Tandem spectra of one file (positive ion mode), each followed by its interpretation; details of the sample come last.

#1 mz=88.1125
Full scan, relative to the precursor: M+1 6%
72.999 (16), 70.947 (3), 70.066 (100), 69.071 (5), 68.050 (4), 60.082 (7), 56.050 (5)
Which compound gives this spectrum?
Unassigned. Eluted at 15.3 min. Energy setting: 30.

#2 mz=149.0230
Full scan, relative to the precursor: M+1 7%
149.023 (100, precursor), 122.032 (1), 121.029 (12, C7H5O2+ (CO lost)), 84.960 (2), 80.959 (1), 65.039 (2, C5H5+ (C3O3 lost))
Best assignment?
The ion is C8H5O3+. (p = 0.99). Eluted at 15.6 min. Energy setting: 30.

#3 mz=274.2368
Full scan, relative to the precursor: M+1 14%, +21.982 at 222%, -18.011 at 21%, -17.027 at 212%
257.212 (100, C15H29O3+ (NH3 lost)), 239.128 (20), 221.117 (21), 211.207 (65, C14H27O+ (CH5NO2 lost)), 203.181 (25, C15H23+ (H9NO3 lost)), 193.195 (48, C14H25+ (CH7NO3 lost)), 182.162 (16), 181.158 (27, C12H21O+ (C3H11NO2 lost)), 173.133 (18), 163.149 (35, C12H19+), 137.133 (41, C10H17+), 135.118 (21, C10H15+), 125.097 (18, C8H13O+), 123.117 (52, C9H15+), 121.101 (23, C9H13+), 111.117 (28, C8H15+), 109.102 (93, C8H13+), 107.086 (32, C8H11+), 106.087 (17), 99.081 (16, C6H11O+), 97.102 (61, C7H13+), 95.086 (68, C7H11+), 85.065 (32, C5H9O+), 83.086 (62, C6H11+), 81.071 (60, C6H9+), 71.086 (39, C5H11+), 69.071 (32, C5H9+), 57.071 (47, C4H9+)
Best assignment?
The ion is C15H32NO3+. (p = 0.99). Eluted at 15.4 min. Energy setting: 30.

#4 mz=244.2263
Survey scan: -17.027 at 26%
244.229 (6, precursor), 227.200 (11), 226.180 (54), 208.168 (6), 198.184 (6), 197.191 (3), 183.176 (4), 181.158 (7), 180.175 (18, C12H22N+ (C2H8O2 lost)), 163.148 (17, C12H19+ (C2H11NO2 lost)), 135.118 (3), 123.118 (4, C9H15+), 121.102 (5, C9H13+), 109.101 (12, C8H13+), 107.086 (5, C8H11+), 97.102 (6, C7H13+), 95.086 (17, C7H11+), 93.071 (3), 85.102 (6, C6H13+), 83.086 (14, C6H11+), 81.071 (14, C6H9+), 74.097 (4, C4H12N+), 71.086 (7, C5H11+), 70.102 (6), 69.071 (6, C5H9+), 67.055 (5, C5H7+), 62.061 (100, C2H8NO+), 57.071 (10, C4H9+)
Annotation?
Level 3: NAE 12:0 | C14H29NO2 | [M+H]+. Eluted at 15.6 min. Energy setting: 30.

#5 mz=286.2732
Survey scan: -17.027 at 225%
268.264 (15, C17H34NO+ (H2O lost)), 254.210 (26), 233.225 (19), 227.258 (55), 226.254 (22, C15H32N+ (C2H4O2 lost)), 223.206 (17, C15H27O+ (C2H9NO lost)), 209.189 (16), 191.178 (38), 177.165 (20), 163.149 (25), 149.132 (29, C11H17+), 137.133 (44, C10H17+), 135.116 (25), 127.111 (32, C8H15O+), 123.117 (100, C9H15+), 121.101 (34, C9H13+), 111.118 (52, C8H15+), 109.101 (100, C8H13+), 107.086 (14, C8H11+), 99.081 (16, C6H11O+), 97.102 (27, C7H13+), 95.086 (73, C7H11+), 85.065 (22, C5H9O+), 83.086 (45, C6H11+), 81.071 (30, C6H9+), 69.071 (60, C5H9+), 67.055 (20, C5H7+), 57.071 (32, C4H9+)
What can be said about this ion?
The ion is C17H36NO2+. (p = 1.00). Eluted at 15.7 min. Energy setting: 30.

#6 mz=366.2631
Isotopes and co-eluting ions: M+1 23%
264.129 (4), 199.170 (18, C12H23O2+), 198.140 (4), 186.795 (3), 175.149 (3), 135.080 (5, C9H11O+), 123.117 (6, C9H15+), 119.087 (4), 109.101 (11, C8H13+), 95.086 (7, C7H11+), 89.061 (3), 88.076 (20), 83.086 (6, C6H11+), 81.071 (6, C6H9+), 74.097 (100), 71.086 (5, C5H11+), 69.071 (7, C5H9+), 60.082 (13), 57.071 (5, C4H9+), 52.002 (3)
What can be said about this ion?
The ion is C21H36NO4+. (p = 0.99). Eluted at 15.7 min. Energy setting: 30.

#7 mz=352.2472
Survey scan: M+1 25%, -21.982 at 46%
123.082 (3), 109.101 (7, C8H13+), 97.065 (5, C6H9O+), 95.086 (3), 83.086 (4), 74.097 (100, C4H12N+), 69.071 (6, C5H9+)
Identity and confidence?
The ion is C20H34NO4+. (p = 1.00). Eluted at 15.6 min. Energy setting: 30.

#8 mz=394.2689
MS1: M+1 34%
377.262 (4), 376.262 (9, C21H34N3O3+ (H2O lost)), 248.173 (5), 247.168 (5), 220.179 (4), 219.175 (9, C15H23O+), 123.080 (3), 89.080 (4), 88.076 (100, C4H10NO+), 57.071 (3)
Best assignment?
Tentative composition C21H36N3O4+. (p = 0.51). Eluted at 15.7 min. Energy setting: 30.

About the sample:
Species: Homo sapiens
Acquired on: Agilent 6545 QTOF
Preparation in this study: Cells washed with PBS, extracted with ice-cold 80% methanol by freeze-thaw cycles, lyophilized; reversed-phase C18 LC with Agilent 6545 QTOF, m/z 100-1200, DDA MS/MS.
Sample: material: breast cancer cells; extract: 80% methanol; strain: MDA-MB-231; genotype: control (empty vector); chromatography: Reversed phase; Agilent InfityLab Poroshell 120 SB-C18 (100 x 2.1mm, 2.7um)
Dataset: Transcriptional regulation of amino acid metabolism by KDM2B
